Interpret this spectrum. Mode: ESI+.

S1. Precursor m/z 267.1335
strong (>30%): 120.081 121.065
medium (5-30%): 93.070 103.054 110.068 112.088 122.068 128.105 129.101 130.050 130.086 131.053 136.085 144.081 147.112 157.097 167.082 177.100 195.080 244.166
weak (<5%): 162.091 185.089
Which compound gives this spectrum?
Ion formula probably C13H19N2O4+. RT 0.8 min.
Peaks: 93.070 = C7H9+ | 103.054 = C8H7+ | 120.081 = C8H10N+ | 121.065 = C8H9O+ | 129.101 = C6H13N2O+ | 130.050 = C5H8NO3+ | 130.086 = C6H12NO2+ | 144.081 = C10H10N+ | 147.112 = C6H15N2O2+ | 157.097 = C7H13N2O2+ | 162.091 = C10H12NO+ | 167.082 = C8H11N2O2+

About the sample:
Listed for the study as a whole: Homo sapiens, Rattus norvegicus
Mass spectrometer: maXis
Preparation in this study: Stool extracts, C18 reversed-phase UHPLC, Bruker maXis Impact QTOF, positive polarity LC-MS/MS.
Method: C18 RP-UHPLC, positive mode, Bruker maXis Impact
Material: stool
Study: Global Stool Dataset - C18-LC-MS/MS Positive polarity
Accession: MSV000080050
